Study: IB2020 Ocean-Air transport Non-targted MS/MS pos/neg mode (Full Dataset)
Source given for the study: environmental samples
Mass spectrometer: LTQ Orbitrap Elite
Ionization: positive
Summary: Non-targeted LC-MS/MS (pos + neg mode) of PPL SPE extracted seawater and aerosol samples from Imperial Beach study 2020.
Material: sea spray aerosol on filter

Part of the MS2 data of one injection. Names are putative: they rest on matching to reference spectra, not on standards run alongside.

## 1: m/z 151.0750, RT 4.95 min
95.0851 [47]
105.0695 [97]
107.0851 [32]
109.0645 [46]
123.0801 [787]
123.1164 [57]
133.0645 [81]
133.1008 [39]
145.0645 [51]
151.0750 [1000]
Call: The ion is C9H11O2+. (p = 1.00).
Fragment ions: 95.0851 C7H11+ | 105.0695 C8H9+ | 107.0851 C8H11+ | 109.0645 C7H9O+ | 123.0801 C8H11O+ | 133.0645 C9H9O+ | 151.0750 C9H11O2+ (precursor)

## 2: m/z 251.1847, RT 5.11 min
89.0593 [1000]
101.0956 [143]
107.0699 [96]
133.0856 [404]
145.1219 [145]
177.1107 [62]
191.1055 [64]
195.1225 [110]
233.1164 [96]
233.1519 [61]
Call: Tentative: Tetraethyleneglycol monobutyl ether (C12H26O5, [M+H]+), O(CCOCCCC)CCOCCOCCO, or a close isomer.
Fragment ions: 89.0593 C4H9O2+ | 101.0956 C6H13O+ | 107.0699 C4H11O3+ | 133.0856 C6H13O3+ | 145.1219 C8H17O2+ | 177.1107 C8H17O4+ | 195.1225 C8H19O5+

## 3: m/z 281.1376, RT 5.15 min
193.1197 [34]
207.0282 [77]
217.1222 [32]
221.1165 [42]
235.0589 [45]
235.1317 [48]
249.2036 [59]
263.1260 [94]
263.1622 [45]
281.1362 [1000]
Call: The ion is C15H21O5+. (p = 1.00).
Fragment ions: 217.1222 C14H17O2+ | 221.1165 C13H17O3+ | 235.1317 C14H19O3+ | 263.1260 C15H19O4+ | 281.1362 C15H21O5+ (precursor)

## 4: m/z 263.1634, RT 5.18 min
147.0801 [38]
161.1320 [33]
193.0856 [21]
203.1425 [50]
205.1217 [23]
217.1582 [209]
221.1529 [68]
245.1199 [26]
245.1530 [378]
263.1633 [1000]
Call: The ion is C16H23O3+. (p = 1.00).
Fragment ions: 147.0801 C10H11O+ | 161.1320 C12H17+ | 193.0856 C11H13O3+ | 203.1425 C14H19O+ | 205.1217 C13H17O2+ | 217.1582 C15H21O+ | 221.1529 C14H21O2+ | 245.1530 C16H21O2+ | 263.1633 C16H23O3+ (precursor)

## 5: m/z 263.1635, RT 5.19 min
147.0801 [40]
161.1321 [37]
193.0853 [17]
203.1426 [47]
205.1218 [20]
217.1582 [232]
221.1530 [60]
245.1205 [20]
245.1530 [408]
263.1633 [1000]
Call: The ion is C16H23O3+. (p = 1.00).
Fragment ions: 147.0801 C10H11O+ | 161.1321 C12H17+ | 193.0853 C11H13O3+ | 203.1426 C14H19O+ | 205.1218 C13H17O2+ | 217.1582 C15H21O+ | 221.1530 C14H21O2+ | 245.1530 C16H21O2+ | 263.1633 C16H23O3+ (precursor)

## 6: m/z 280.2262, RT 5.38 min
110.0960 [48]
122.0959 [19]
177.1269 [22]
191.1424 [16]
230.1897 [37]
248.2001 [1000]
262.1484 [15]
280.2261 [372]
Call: Likely formula C17H29NO2 ([M+H]+, ion C17H30NO2+). (p = 0.76).
Fragment ions: 110.0960 C7H12N+ | 248.2001 C16H26NO+ | 280.2261 C17H30NO2+ (precursor)

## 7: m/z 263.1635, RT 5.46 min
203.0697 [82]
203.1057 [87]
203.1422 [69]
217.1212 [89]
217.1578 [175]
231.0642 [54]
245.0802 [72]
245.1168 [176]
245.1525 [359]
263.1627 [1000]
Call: Likely formula C16H22O3 ([M+H]+, ion C16H23O3+). (p = 0.95).
Fragment ions: 203.1057 C13H15O2+ | 203.1422 C14H19O+ | 217.1212 C14H17O2+ | 217.1578 C15H21O+ | 245.1525 C16H21O2+ | 263.1627 C16H23O3+ (precursor)

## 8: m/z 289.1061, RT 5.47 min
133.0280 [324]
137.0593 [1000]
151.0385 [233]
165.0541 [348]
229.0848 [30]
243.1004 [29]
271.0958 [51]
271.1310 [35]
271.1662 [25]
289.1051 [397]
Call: Likely formula C16H16O5 ([M+H]+, ion C16H17O5+). Likely class: Stilbenes. (p = 0.99).
Fragment ions: 133.0280 C8H5O2+ | 137.0593 C8H9O2+ | 151.0385 C8H7O3+ | 165.0541 C9H9O3+ | 271.0958 C16H15O4+ | 289.1051 C16H17O5+ (precursor)
Candidates for C16H16O5 [M+H]+, with the chance of each: 1,2-bis(4-hydroxy-3-methoxyphenyl)ethanone, COc1cc(CC(=O)c2ccc(O)c(OC)c2)ccc1O: 0.23 | COc1ccc(C(=O)Cc2ccc(O)c(OC)c2)c(O)c1: 0.03 | something else: 0.74
